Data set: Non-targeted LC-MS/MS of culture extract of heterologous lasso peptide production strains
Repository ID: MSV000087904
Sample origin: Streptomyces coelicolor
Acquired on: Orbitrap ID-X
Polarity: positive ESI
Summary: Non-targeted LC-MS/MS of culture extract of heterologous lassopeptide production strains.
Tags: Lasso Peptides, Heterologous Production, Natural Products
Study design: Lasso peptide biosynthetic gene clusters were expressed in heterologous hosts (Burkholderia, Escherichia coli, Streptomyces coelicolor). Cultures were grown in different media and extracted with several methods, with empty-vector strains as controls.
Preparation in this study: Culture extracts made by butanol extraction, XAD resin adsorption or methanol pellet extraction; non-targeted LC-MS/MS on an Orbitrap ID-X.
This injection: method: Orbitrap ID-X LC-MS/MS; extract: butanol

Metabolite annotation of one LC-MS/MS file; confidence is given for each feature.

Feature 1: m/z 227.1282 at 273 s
227.1286 = 15 = C12H19O4+ precursor
153.0546 = 18 = C8H9O3+ loss of C4H10O
143.0338 = 47 = C6H7O4+ loss of C6H12
121.1010 = 14 = C9H13+
111.0802 = 100 = C7H11O+
107.0854 = 16 = C8H11+
105.0696 = 13 = C8H9+
99.0438 = 15 = C5H7O2+
97.0646 = 11 = C6H9O+
97.0282 = 16 = C5H5O2+
95.0853 = 26 = C7H11+
93.0696 = 39 = C7H9+
86.0962 = 16
83.0853 = 18 = C6H11+
81.0696 = 25 = C6H9+
79.0540 = 14 = C6H7+
71.0489 = 13 = C4H7O+
69.0696 = 52 = C5H9+
69.0332 = 19 = C4H5O+
67.0540 = 13 = C5H7+
55.0541 = 61 = C4H7+
55.0177 = 46 = C3H3O+
Assignment: The ion is best explained as C12H19O4+.

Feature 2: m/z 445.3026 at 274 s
227.1760 = 11 = C12H23N2O2+
219.1346 = 27 = C9H19N2O4+
201.1235 = 8 = C9H17N2O3+
199.1810 = 58 = C11H23N2O+
183.0771 = 7 = C8H11N2O3+
173.1291 = 10 = C8H17N2O2+
155.0820 = 6 = C7H11N2O2+
132.1019 = 7 = C6H14NO2+
86.0963 = 100 = C5H12N+
84.0807 = 7 = C5H10N+
70.0651 = 16 = C4H8N+
69.0700 = 7 = C5H9+
Assignment: Likely formula C21H40N4O6 ([M+H]+, ion C21H41N4O6+). Likely class: Polypeptides. Confidence 0.98.

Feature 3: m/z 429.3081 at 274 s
227.1758 = 21 = C12H23N2O2+
203.1392 = 31 = C9H19N2O3+
199.1807 = 57 = C11H23N2O+
86.0962 = 100 = C5H12N+
Assignment: Likely formula C21H40N4O5 ([M+H]+, ion C21H41N4O5+). Likely class: Polypeptides. Confidence 0.98.

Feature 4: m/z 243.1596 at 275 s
207.1386 = 5 = C13H19O2+ loss of 2 H2O
119.0857 = 6 = C9H11+
109.1012 = 100 = C8H13+
109.0647 = 5 = C7H9O+
107.0856 = 14 = C8H11+
105.0701 = 8 = C8H9+
99.0442 = 4 = C5H7O2+
97.0649 = 6 = C6H9O+
95.0855 = 12 = C7H11+
93.0699 = 12 = C7H9+
91.0543 = 8 = C7H7+
83.0855 = 6 = C6H11+
83.0491 = 24 = C5H7O+
81.0698 = 25 = C6H9+
79.0542 = 12 = C6H7+
71.0491 = 6 = C4H7O+
69.0698 = 15 = C5H9+
67.0542 = 56 = C5H7+
57.0698 = 13 = C4H9+
55.0542 = 23 = C4H7+
Assignment: Likely formula C13H22O4 ([M+H]+, ion C13H23O4+). Confidence 0.93.

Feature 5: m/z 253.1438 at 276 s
235.1353 = 28
217.1244 = 19
171.1183 = 23
145.1022 = 18
143.0866 = 37
137.0970 = 34 = C9H13O+
133.1022 = 15
131.0865 = 32
119.0863 = 73 = C9H11+
109.1018 = 34 = C8H13+
107.0862 = 19 = C8H11+
105.0705 = 100 = C8H9+
97.0654 = 15 = C6H9O+
95.0861 = 40 = C7H11+
93.0704 = 45 = C7H9+
91.0547 = 30 = C7H7+
83.0495 = 25 = C5H7O+
81.0703 = 54 = C6H9+
79.0546 = 32 = C6H7+
69.0702 = 20 = C5H9+
67.0546 = 36 = C5H7+
55.0545 = 32 = C4H7+
Assignment: Composition C14H21O4+; not identified further. Confidence 1.00.

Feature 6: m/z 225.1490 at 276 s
207.1385 = 12 = C13H19O2+ loss of H2O
145.1013 = 5 = C11H13+ loss of C2H8O3
133.1011 = 13 = C10H13+ loss of C3H8O3
131.0857 = 6 = C10H11+ loss of C3H10O3
119.0855 = 9 = C9H11+
109.1011 = 100 = C8H13+
109.0647 = 20 = C7H9O+
107.0854 = 22 = C8H11+
105.0698 = 15 = C8H9+
97.0647 = 19 = C6H9O+
95.0854 = 16 = C7H11+
95.0490 = 7 = C6H7O+
93.0698 = 21 = C7H9+
91.0541 = 16 = C7H7+
83.0490 = 27 = C5H7O+
81.0697 = 41 = C6H9+
79.0541 = 24 = C6H7+
71.0490 = 10 = C4H7O+
69.0697 = 16 = C5H9+
67.0541 = 57 = C5H7+
57.0698 = 10 = C4H9+
55.0542 = 37 = C4H7+
Assignment: Composition C13H21O3+; not identified further. Confidence 1.00.

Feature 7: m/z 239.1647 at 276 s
221.1539 = 23 = C14H21O2+ loss of H2O
147.1167 = 15 = C11H15+ loss of C3H8O3
145.1011 = 11 = C11H13+ loss of C3H10O3
123.1166 = 100 = C9H15+
121.1010 = 21 = C9H13+
119.0853 = 13 = C9H11+
113.0594 = 9 = C6H9O2+
109.1009 = 9 = C8H13+
107.0853 = 19 = C8H11+
105.0696 = 14 = C8H9+
97.0645 = 14 = C6H9O+
95.0853 = 25 = C7H11+
93.0696 = 22 = C7H9+
91.0539 = 11 = C7H7+
83.0489 = 34 = C5H7O+
81.0696 = 83 = C6H9+
79.0540 = 20 = C6H7+
71.0489 = 8 = C4H7O+
69.0696 = 21 = C5H9+
67.0540 = 37 = C5H7+
57.0697 = 13 = C4H9+
55.0540 = 38 = C4H7+
Assignment: Composition C14H23O3+; not identified further. Confidence 1.00.

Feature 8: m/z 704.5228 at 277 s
563.5145 = 100 = C33H72O4P+
294.2848 = 4
135.1190 = 4
109.1028 = 7
97.1025 = 4
95.0868 = 13
83.0867 = 7
81.0710 = 11
Assignment: Composition C38H75NO8P+; not identified further. Likely class: Glycerophospholipids. Confidence 0.91.

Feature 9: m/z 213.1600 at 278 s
143.0337 = 55
140.1432 = 36 = C9H18N+ loss of C2H3NO2
124.1118 = 13 = C8H14N+ loss of C3H7NO2
107.0852 = 15 = C8H11+
105.0696 = 12 = C8H9+
99.0438 = 16 = C5H7O2+
97.0645 = 91 = C6H9O+
97.0281 = 25 = C5H5O2+
95.0853 = 21 = C7H11+
93.0696 = 19 = C7H9+
91.0539 = 12 = C7H7+
86.0961 = 73 = C5H12N+
81.0696 = 38 = C6H9+
79.0540 = 24 = C6H7+
72.0805 = 100 = C4H10N+
71.0489 = 17 = C4H7O+
69.0696 = 100 = C5H9+
69.0332 = 13 = C4H5O+
67.0540 = 29 = C5H7+
55.0540 = 41 = C4H7+
55.0177 = 85 = C3H3O+
53.0384 = 11 = C4H5+
Assignment: Likely formula C11H20N2O2 ([M+H]+, ion C11H21N2O2+). Likely class: Carboxylic acids and derivatives. Confidence 0.99.

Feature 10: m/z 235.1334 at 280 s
235.1337 = 41 = C14H19O3+ precursor
189.1279 = 21 = C13H17O+ loss of CH2O2
171.1172 = 22 = C13H15+ loss of CH2O2 + H2O
147.1170 = 33 = C11H15+ loss of C3H4O3
147.0806 = 18 = C10H11O+ loss of C4H8O2
145.1014 = 100 = C11H13+ loss of C3H6O3
143.0858 = 25 = C11H11+ loss of C3H8O3
133.0648 = 18 = C9H9O+
131.0856 = 30 = C10H11+
121.1012 = 29 = C9H13+
119.0856 = 56 = C9H11+
117.0700 = 24 = C9H9+
107.0855 = 36 = C8H11+
105.0699 = 68 = C8H9+
95.0855 = 35 = C7H11+
93.0698 = 46 = C7H9+
91.0542 = 44 = C7H7+
83.0491 = 16 = C5H7O+
81.0698 = 37 = C6H9+
79.0541 = 30 = C6H7+
69.0334 = 18
67.0541 = 18 = C5H7+
Assignment: Level 3: related to the [M+H-H2O]+ ion of 12,15-dihydroxy-7-methyl-8-oxabicyclo[11.3.0]hexadeca-2,10-dien-9-one, CC1CCCC=CC2CC(O)CC2C(O)C=CC(=O)O1, with -C2H4 (-28.0313 Da). Ion formula C14H19O3+. The scaffold is a hypothesis. May be an in-source fragment of 5.

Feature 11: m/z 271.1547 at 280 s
145.1014 = 8 = C11H13+
123.1169 = 94 = C9H15+
121.1012 = 7 = C9H13+
119.0855 = 5 = C9H11+
109.1012 = 5 = C8H13+
107.0855 = 7 = C8H11+
105.0698 = 8 = C8H9+
97.1011 = 8 = C7H13+
95.0855 = 10 = C7H11+
93.0698 = 8 = C7H9+
85.0283 = 8 = C4H5O2+
83.0854 = 6 = C6H11+
81.0698 = 100 = C6H9+
79.0541 = 9 = C6H7+
69.0698 = 11 = C5H9+
67.0541 = 26 = C5H7+
57.0698 = 8 = C4H9+
Assignment: Composition C14H23O5+; not identified further. Another ion of the same compound would help confirm this. Confidence 0.97.

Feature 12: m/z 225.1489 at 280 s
207.1385 = 13 = C13H19O2+ loss of H2O
193.0764 = 14
161.1326 = 5 = C12H17+ loss of CH2O2 + H2O
133.1012 = 11 = C10H13+ loss of C3H8O3
131.0855 = 5 = C10H11+ loss of C3H10O3
119.0855 = 8 = C9H11+
109.1011 = 100 = C8H13+
109.0647 = 5 = C7H9O+
107.0854 = 20 = C8H11+
105.0698 = 12 = C8H9+
97.0647 = 5 = C6H9O+
95.0854 = 12 = C7H11+
95.0491 = 5 = C6H7O+
93.0698 = 14 = C7H9+
91.0541 = 12 = C7H7+
83.0490 = 9 = C5H7O+
81.0698 = 25 = C6H9+
79.0541 = 16 = C6H7+
69.0698 = 8 = C5H9+
69.0334 = 5 = C4H5O+
67.0541 = 66 = C5H7+
55.0542 = 15 = C4H7+
Assignment: Composition C13H21O3+; not identified further. Confidence 1.00.

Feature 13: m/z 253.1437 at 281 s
235.1333 = 16 = C14H19O3+ loss of H2O
217.1225 = 10 = C14H17O2+ loss of 2 H2O
189.1273 = 9 = C13H17O+ loss of CH2O2 + H2O
171.1167 = 12 = C13H15+ loss of CH6O4
147.1167 = 8 = C11H15+
145.1010 = 21 = C11H13+
143.0854 = 11 = C11H11+
131.0853 = 11 = C10H11+
123.1165 = 100 = C9H15+
121.1009 = 13 = C9H13+
119.0852 = 23 = C9H11+
109.1009 = 14 = C8H13+
107.0852 = 15 = C8H11+
105.0696 = 33 = C8H9+
95.0852 = 15 = C7H11+
93.0696 = 23 = C7H9+
91.0539 = 14 = C7H7+
81.0696 = 72 = C6H9+
79.0539 = 17 = C6H7+
69.0696 = 11 = C5H9+
67.0540 = 32 = C5H7+
55.0540 = 18 = C4H7+
Assignment: Likely formula C14H20O4 ([M+H]+, ion C14H21O4+). Confidence 0.85.

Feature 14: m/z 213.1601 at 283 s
143.0337 = 33
140.1432 = 25 = C9H18N+ loss of C2H3NO2
125.0230 = 8
107.0852 = 7 = C8H11+
105.0696 = 8 = C8H9+
99.0438 = 9 = C5H7O2+
97.0645 = 56 = C6H9O+
97.0281 = 16 = C5H5O2+
95.0489 = 7 = C6H7O+
93.0696 = 9 = C7H9+
86.0961 = 35 = C5H12N+
84.0805 = 10 = C5H10N+
81.0696 = 17 = C6H9+
79.0539 = 12 = C6H7+
72.0805 = 100 = C4H10N+
72.0441 = 8 = C3H6NO+
71.0489 = 10 = C4H7O+
69.0696 = 54 = C5H9+
69.0332 = 8 = C4H5O+
67.0540 = 11 = C5H7+
55.0540 = 24 = C4H7+
55.0177 = 50 = C3H3O+
Assignment: Likely formula C11H20N2O2 ([M+H]+, ion C11H21N2O2+). Likely class: Carboxylic acids and derivatives. Confidence 0.99.

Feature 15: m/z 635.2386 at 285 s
520.1734 = 13
492.1790 = 42 = C23H30N3O7S+
428.1818 = 28 = C22H26N3O6+
373.1067 = 41 = C15H21N2O7S+
345.1115 = 100
281.1136 = 7 = C13H17N2O5+
276.0537 = 36 = C10H14NO6S+
245.1286 = 5 = C14H17N2O2+
217.1336 = 40 = C13H17N2O+
212.0556 = 85 = C9H10NO5+
194.0444 = 5 = C9H8NO4+
184.0607 = 20 = C8H10NO4+
166.0498 = 10 = C8H8NO3+
116.0705 = 8 = C5H10NO2+
Assignment: Likely formula C29H38N4O10S ([M+H]+, ion C29H39N4O10S+). Confidence 0.96.

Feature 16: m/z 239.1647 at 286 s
221.1544 = 26 = C14H21O2+ loss of H2O
159.1171 = 9 = C12H15+ loss of C2H8O3
147.1169 = 17 = C11H15+ loss of C3H8O3
145.1015 = 13 = C11H13+ loss of C3H10O3
123.1168 = 68 = C9H15+
121.1012 = 21 = C9H13+
119.0855 = 15 = C9H11+
107.0855 = 18 = C8H11+
105.0698 = 18 = C8H9+
97.0647 = 20 = C6H9O+
95.0854 = 29 = C7H11+
93.0698 = 27 = C7H9+
91.0541 = 17 = C7H7+
83.0490 = 30 = C5H7O+
81.0698 = 100 = C6H9+
79.0541 = 27 = C6H7+
71.0490 = 9 = C4H7O+
69.0698 = 23 = C5H9+
67.0541 = 57 = C5H7+
57.0698 = 10 = C4H9+
55.9343 = 10
55.0542 = 40 = C4H7+
Assignment: Composition C14H23O3+; not identified further. Confidence 1.00.

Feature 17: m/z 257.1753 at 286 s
221.0982 = 7
211.0455 = 9
147.1168 = 10 = C11H15+
133.1010 = 8 = C10H13+
123.1169 = 50 = C9H15+
121.1012 = 10 = C9H13+
119.0856 = 9 = C9H11+
109.1010 = 8 = C8H13+
107.0855 = 16 = C8H11+
105.0699 = 17 = C8H9+
97.0648 = 20 = C6H9O+
95.0854 = 18 = C7H11+
93.0698 = 19 = C7H9+
91.0541 = 12 = C7H7+
83.0490 = 36 = C5H7O+
81.0698 = 100 = C6H9+
79.0541 = 20 = C6H7+
71.0854 = 8 = C5H11+
69.0698 = 21 = C5H9+
67.0541 = 48 = C5H7+
57.0698 = 23 = C4H9+
55.0542 = 43 = C4H7+
Assignment: Likely formula C14H24O4 ([M+H]+, ion C14H25O4+). Confidence 0.90.

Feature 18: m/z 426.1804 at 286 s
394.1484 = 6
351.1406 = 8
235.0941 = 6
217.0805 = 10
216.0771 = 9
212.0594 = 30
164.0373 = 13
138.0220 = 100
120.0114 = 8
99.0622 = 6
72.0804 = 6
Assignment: No annotation.

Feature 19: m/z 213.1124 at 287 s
213.1125 = 18 = C11H17O4+ precursor
195.1017 = 11 = C11H15O3+ loss of H2O
143.0339 = 28 = C6H7O4+ loss of C5H10
131.0855 = 5 = C10H11+ loss of CH6O4
107.0854 = 9 = C8H11+
105.0697 = 8 = C8H9+
99.0439 = 9 = C5H7O2+
97.0646 = 100 = C6H9O+
97.0283 = 10 = C5H5O2+
93.0697 = 9 = C7H9+
91.0541 = 5 = C7H7+
81.0697 = 11 = C6H9+
79.0541 = 9 = C6H7+
71.0490 = 6 = C4H7O+
69.0697 = 42 = C5H9+
67.0541 = 5 = C5H7+
55.0178 = 7 = C3H3O+
Assignment: Composition C11H17O4+; not identified further. Confidence 1.00.

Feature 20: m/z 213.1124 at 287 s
197.1070 = 10
145.0384 = 25
144.0371 = 11
107.0853 = 10 = C8H11+
105.0696 = 9 = C8H9+
99.0698 = 36
99.0438 = 6 = C5H7O2+
98.0679 = 50
97.0645 = 100 = C6H9O+
97.0281 = 8 = C5H5O2+
93.0696 = 11 = C7H9+
91.0539 = 7 = C7H7+
82.0730 = 6
81.0696 = 19 = C6H9+
79.0540 = 14 = C6H7+
71.0763 = 8
71.0489 = 7 = C4H7O+
70.0730 = 22
69.0696 = 63 = C5H9+
69.0332 = 6 = C4H5O+
67.0540 = 9 = C5H7+
55.0177 = 10 = C3H3O+
Assignment: Likely formula C11H16O4 ([M+H]+, ion C11H17O4+). Confidence 0.95.

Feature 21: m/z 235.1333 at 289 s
235.1335 = 29 = C14H19O3+ precursor
189.1277 = 19 = C13H17O+ loss of CH2O2
171.1171 = 25 = C13H15+ loss of CH2O2 + H2O
147.1169 = 30 = C11H15+ loss of C3H4O3
147.0806 = 21 = C10H11O+ loss of C4H8O2
145.1013 = 100 = C11H13+ loss of C3H6O3
143.0857 = 19 = C11H11+ loss of C3H8O3
133.0649 = 22 = C9H9O+
131.0856 = 17 = C10H11+
127.0390 = 15
121.1012 = 32 = C9H13+
119.0856 = 38 = C9H11+
117.0699 = 14 = C9H9+
109.0285 = 17
107.0855 = 33 = C8H11+
105.0699 = 55 = C8H9+
95.0855 = 25 = C7H11+
93.0699 = 33 = C7H9+
91.0542 = 29 = C7H7+
81.0698 = 23 = C6H9+
79.0542 = 19 = C6H7+
69.0334 = 18 = C4H5O+
Assignment: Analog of 3-methylidene-4-[(E)-3-methyl-4-(4-methyl-5-oxooxolan-2-yl)but-2-enyl]oxolan-2-one (C=C1C(=O)OCC1CC=C(C)CC1CC(C)C(=O)O1); mass difference -30.0106, -CH2O. Likely C14H18O3, observed as [M+H]+. Treat the relationship as a lead only.

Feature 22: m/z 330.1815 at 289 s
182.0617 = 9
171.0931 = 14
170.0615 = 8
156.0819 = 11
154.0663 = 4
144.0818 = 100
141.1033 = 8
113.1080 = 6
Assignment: No confident match or formula.

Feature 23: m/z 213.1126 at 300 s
213.1127 = 32 = C11H17O4+ precursor
153.0549 = 9 = C8H9O3+ loss of C3H8O
143.0342 = 76 = C6H7O4+ loss of C5H10
125.0235 = 10 = C6H5O3+ loss of C5H12O
113.0234 = 9 = C5H5O3+
107.0856 = 11 = C8H11+
105.0700 = 10 = C8H9+
99.0442 = 17 = C5H7O2+
97.0649 = 73 = C6H9O+
97.0286 = 31 = C5H5O2+
95.0492 = 12 = C6H7O+
93.0700 = 13 = C7H9+
91.0543 = 9 = C7H7+
81.0699 = 21 = C6H9+
79.0543 = 14 = C6H7+
71.0492 = 16 = C4H7O+
69.0699 = 81 = C5H9+
69.0335 = 14 = C4H5O+
67.0543 = 15 = C5H7+
55.0543 = 16 = C4H7+
55.0179 = 100 = C3H3O+
53.0387 = 10 = C4H5+
Assignment: Composition C11H17O4+; not identified further. Confidence 1.00.

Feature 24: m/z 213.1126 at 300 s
145.0389 = 51
144.0378 = 24
99.0702 = 20
98.0682 = 27
98.0319 = 12
97.0649 = 56 = C6H9O+
97.0286 = 20 = C5H5O2+
95.0492 = 12 = C6H7O+
93.0699 = 12 = C7H9+
91.0543 = 11 = C7H7+
81.0699 = 25 = C6H9+
79.0543 = 17 = C6H7+
71.0492 = 15 = C4H7O+
70.0732 = 37
69.0699 = 98 = C5H9+
69.0336 = 12 = C4H5O+
67.0542 = 19 = C5H7+
57.0221 = 22
56.0212 = 30
55.0543 = 20 = C4H7+
55.0179 = 100 = C3H3O+
53.0386 = 14 = C4H5+
Assignment: Likely formula C11H16O4 ([M+H]+, ion C11H17O4+). Confidence 0.96.

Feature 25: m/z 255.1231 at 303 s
191.1071 = 17 = C12H15O2+ loss of CH2O2 + H2O
185.1175 = 17 = C10H17O3+ loss of C3H2O2
145.1015 = 17 = C11H13+
125.0962 = 37 = C8H13O+
121.1013 = 62 = C9H13+
119.0857 = 13 = C9H11+
109.1012 = 16 = C8H13+
107.0855 = 48 = C8H11+
105.0700 = 26 = C8H9+
97.1011 = 30 = C7H13+
95.0854 = 31 = C7H11+
93.0698 = 47 = C7H9+
91.0542 = 19 = C7H7+
85.0283 = 19 = C4H5O2+
83.0854 = 16 = C6H11+
83.0490 = 19 = C5H7O+
81.0698 = 49 = C6H9+
79.0542 = 45 = C6H7+
69.0698 = 19 = C5H9+
67.0542 = 31 = C5H7+
55.0542 = 100 = C4H7+
55.0178 = 39 = C3H3O+
Assignment: Composition C13H19O5+; not identified further. Confidence 0.99.
